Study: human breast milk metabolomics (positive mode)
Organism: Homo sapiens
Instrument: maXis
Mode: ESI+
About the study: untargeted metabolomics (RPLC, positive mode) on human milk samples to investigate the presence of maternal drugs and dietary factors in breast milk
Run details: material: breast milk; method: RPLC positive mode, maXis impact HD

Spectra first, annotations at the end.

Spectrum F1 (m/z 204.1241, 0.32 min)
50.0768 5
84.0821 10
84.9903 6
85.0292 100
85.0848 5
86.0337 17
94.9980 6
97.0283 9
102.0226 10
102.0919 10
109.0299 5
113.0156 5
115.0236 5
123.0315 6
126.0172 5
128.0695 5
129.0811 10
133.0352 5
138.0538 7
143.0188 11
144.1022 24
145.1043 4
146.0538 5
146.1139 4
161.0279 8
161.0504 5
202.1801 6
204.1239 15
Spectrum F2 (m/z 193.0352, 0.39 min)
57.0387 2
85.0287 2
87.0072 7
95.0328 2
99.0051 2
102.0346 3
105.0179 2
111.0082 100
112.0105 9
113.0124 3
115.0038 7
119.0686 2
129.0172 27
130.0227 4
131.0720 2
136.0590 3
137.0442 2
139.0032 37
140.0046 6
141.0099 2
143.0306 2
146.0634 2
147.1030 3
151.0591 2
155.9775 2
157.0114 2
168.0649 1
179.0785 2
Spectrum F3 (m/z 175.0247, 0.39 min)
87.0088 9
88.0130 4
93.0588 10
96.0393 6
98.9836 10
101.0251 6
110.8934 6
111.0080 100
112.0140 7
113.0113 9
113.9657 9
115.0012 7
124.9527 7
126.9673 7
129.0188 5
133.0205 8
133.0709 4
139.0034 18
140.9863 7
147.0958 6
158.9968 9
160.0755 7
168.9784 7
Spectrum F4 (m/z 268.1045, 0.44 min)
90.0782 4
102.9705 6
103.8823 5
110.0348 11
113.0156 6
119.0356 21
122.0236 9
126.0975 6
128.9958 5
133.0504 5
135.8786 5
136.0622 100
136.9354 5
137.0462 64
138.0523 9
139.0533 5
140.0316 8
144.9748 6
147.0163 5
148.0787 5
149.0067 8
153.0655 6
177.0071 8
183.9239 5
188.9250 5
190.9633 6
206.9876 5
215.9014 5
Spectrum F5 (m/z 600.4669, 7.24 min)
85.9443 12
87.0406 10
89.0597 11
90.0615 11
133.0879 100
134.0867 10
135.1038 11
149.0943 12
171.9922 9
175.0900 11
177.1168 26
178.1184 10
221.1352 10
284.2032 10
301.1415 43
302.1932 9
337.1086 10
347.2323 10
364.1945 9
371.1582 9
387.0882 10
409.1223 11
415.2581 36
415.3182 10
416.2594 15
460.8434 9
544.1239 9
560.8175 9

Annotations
F1 (204.1241): The ion is C9H18NO4+.
Peaks: 84.0821 C5H10N+ (loss of C4H8O4); 85.0292 C4H5O2+ (loss of C5H13NO2); 97.0283 C5H5O2+ (loss of C4H13NO2); 102.0919 C5H12NO+ (loss of C4H6O3); 109.0299 C6H5O2+ (loss of C3H13NO2); 128.0695 C6H10NO2+ (loss of C3H8O2); 138.0538 C7H8NO2+ (loss of C2H10O2); 144.1022 C7H14NO2+ (loss of C2H4O2); 204.1239 precursor
F2 (193.0352): [M+H]+ of C6H8O7. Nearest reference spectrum Citric acid, O=C(O)CC(O)(CC(=O)O)C(=O)O; the fit is partial, so an isomer is as likely.
Peaks: 87.0072 C3H3O3+ (loss of C3H6O4); 111.0082 C5H3O3+ (loss of CH6O4); 115.0038 C4H3O4+ (loss of C2H6O3); 129.0172 C5H5O4+ (loss of CH2O2 + H2O)
F3 (175.0247): Ion C6H7O6+, likely [M+H]+ of C6H6O6; structure open.
Peaks: 87.0088 C3H3O3+ (loss of C3H4O3); 101.0251 C4H5O3+ (loss of C2H2O3); 111.0080 C5H3O3+ (loss of CH2O2 + H2O); 115.0012 C4H3O4+ (loss of C2H4O2); 129.0188 C5H5O4+ (loss of CH2O2)
Chance of each structure: Citric acid, O=C(O)CC(O)(CC(=O)O)C(=O)O as [M+H-H2O]+: 0.09; 7,8-dihydroxy-2,5-dioxabicyclo[2.2.2]octane-3,6-dione, O=C1OC2C(=O)OC1C(O)C2O as [M+H]+: 0.03; other: 0.88
F4 (268.1045): Ion C10H14N5O4+, likely [M+H]+ of C10H13N5O4; structure open.
Peaks: 110.0348 C4H4N3O+ (loss of C6H10N2O3); 122.0236 C6H4NO2+ (loss of C4H10N4O2); 136.0622 C5H6N5+ (loss of C5H8O4); 137.0462 C5H5N4O+ (loss of C5H9NO3); 153.0655 C7H9N2O2+ (loss of C3H5N3O2)
Chance of each structure for C10H13N5O4 [M+H]+: Adenosine, Nc1ncnc2c1ncn2C1OC(CO)C(O)C1O: 0.34; other: 0.66
F5 (600.4669): The ion is C30H66NO10+. Confidence 0.91.
Peaks: 89.0597 C4H9O2+; 133.0879 C6H13O3+; 221.1352 C17H17+; 284.2032 C19H26NO+; 415.2581 C18H39O10+ (loss of C12H27N)
